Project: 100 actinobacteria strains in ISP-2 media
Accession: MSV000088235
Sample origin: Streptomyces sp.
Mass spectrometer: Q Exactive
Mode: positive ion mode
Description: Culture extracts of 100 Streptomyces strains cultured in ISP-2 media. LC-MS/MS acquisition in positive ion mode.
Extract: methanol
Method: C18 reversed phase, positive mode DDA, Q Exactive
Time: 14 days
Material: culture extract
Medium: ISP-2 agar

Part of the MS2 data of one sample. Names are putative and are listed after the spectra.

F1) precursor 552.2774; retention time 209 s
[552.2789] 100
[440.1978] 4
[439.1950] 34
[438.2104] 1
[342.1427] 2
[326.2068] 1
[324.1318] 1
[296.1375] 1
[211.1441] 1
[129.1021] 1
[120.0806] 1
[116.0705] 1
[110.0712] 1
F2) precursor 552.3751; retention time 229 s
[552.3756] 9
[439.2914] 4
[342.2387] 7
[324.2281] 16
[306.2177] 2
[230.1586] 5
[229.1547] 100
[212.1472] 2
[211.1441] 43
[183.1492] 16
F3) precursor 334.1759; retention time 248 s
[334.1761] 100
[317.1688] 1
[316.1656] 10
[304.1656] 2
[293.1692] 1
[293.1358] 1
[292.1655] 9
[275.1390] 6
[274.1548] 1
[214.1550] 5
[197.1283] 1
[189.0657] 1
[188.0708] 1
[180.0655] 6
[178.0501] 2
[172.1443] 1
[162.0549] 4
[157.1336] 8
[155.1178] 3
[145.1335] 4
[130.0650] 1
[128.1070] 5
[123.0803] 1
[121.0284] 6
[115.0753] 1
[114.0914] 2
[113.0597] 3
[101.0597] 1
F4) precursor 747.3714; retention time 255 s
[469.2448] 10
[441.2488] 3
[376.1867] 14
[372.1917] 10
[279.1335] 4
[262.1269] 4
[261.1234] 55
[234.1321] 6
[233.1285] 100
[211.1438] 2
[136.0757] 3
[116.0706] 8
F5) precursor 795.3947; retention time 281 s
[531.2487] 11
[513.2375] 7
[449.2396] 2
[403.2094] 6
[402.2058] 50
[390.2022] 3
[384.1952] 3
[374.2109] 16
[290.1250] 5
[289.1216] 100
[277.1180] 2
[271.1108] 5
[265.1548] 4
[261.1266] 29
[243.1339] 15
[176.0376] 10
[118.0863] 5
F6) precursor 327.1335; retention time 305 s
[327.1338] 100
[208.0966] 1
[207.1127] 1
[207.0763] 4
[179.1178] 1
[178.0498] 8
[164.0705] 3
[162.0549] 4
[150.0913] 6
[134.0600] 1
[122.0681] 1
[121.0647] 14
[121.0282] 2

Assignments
F1 (552.2774): Likely formula C27H39N5O6 ([M+Na]+, ion C27H39N5NaO6+). Likely class: Polypeptides.
Candidates for C27H39N5O6 [M+Na]+, with the chance of each: CCC(C)C(NC(=O)C1CCCN1C(=O)C(Cc1ccccc1)NC(=O)C1CCCN1C(=O)CN)C(=O)O 0.48; CC(C)CC(NC(=O)C1CCCN1C(=O)C(Cc1ccccc1)NC(=O)C1CCCN1C(=O)CN)C(=O)O 0.11; something else 0.41
Peak assignments: 439.1950 C21H28N4NaO5+; 552.2789 C27H39N5NaO6+ precursor
F2 (552.3751): Likely formula C28H49N5O6 ([M+H]+, ion C28H50N5O6+). Likely class: Carboxylic acids and derivatives.
Candidates for C28H49N5O6 [M+H]+, with the chance of each: CC(C)CC(N)C(=O)N1CCCC1C(=O)NC(CC(C)C)C(=O)N1CCCC1C(=O)NC(CC(C)C)C(=O)O 0.33; CCC(C)C(N)C(=O)N1CCCC1C(=O)NC(C(=O)N1CCCC1C(=O)NC(C(=O)O)C(C)CC)C(C)CC (in silico) 0.10; something else 0.57
Peak assignments: 183.1492 C10H19N2O+; 211.1441 C11H19N2O2+; 229.1547 C11H21N2O3+; 324.2281 C17H30N3O3+; 342.2387 C17H32N3O4+; 552.3756 C28H50N5O6+ precursor
F3 (334.1759): Likely formula C17H23N3O4 ([M+H]+, ion C17H24N3O4+).
Candidates for C17H23N3O4 [M+H]+, with the chance of each: CC(=O)NCCCCCNC(=O)C1COC(c2ccccc2O)=N1 (in silico) 0.10; something else 0.90
Peak assignments: 101.0597 C5H9O2+; 113.0597 C6H9O2+; 114.0914 C6H12NO+; 115.0753 C6H11O2+; 121.0284 C7H5O2+; 123.0803 C8H11O+; 128.1070 C7H14NO+; 130.0650 C9H8N+; 145.1335 C7H17N2O+; 155.1178 C8H15N2O+; 157.1336 C8H17N2O+; 162.0549 C9H8NO2+; 172.1443 C8H18N3O+; 178.0501 C9H8NO3+; 180.0655 C9H10NO3+; 188.0708 C11H10NO2+; 189.0657 C10H9N2O2+; 197.1283 C10H17N2O2+; 214.1550 C10H20N3O2+; 274.1548 C15H20N3O2+ (C2H4O2 lost); 275.1390 C15H19N2O3+ (C2H5NO lost); 292.1655 C15H22N3O3+ (C2H2O lost); 304.1656 C16H22N3O3+ (CH2O lost); 316.1656 C17H22N3O3+ (H2O lost); 334.1761 C17H24N3O4+ precursor
F4 (747.3714): Likely formula C39H50N6O9 ([M+H]+, ion C39H51N6O9+). Likely class: Polypeptides.
Peak assignments: 116.0706 C5H10NO2+; 233.1285 C13H17N2O2+; 261.1234 C14H17N2O3+; 372.1917 C20H26N3O4+; 376.1867 C19H26N3O5+
F5 (795.3947): Unknown.
F6 (327.1335): Likely formula C18H18N2O4 ([M+H]+, ion C18H19N2O4+).
Peak assignments: 121.0282 C7H5O2+; 121.0647 C8H9O+; 134.0600 C8H8NO+; 150.0913 C9H12NO+; 162.0549 C9H8NO2+; 164.0705 C9H10NO2+; 178.0498 C9H8NO3+; 179.1178 C10H15N2O+; 207.0763 C10H11N2O3+; 207.1127 C11H15N2O2+; 208.0966 C11H14NO3+; 327.1338 C18H19N2O4+ precursor
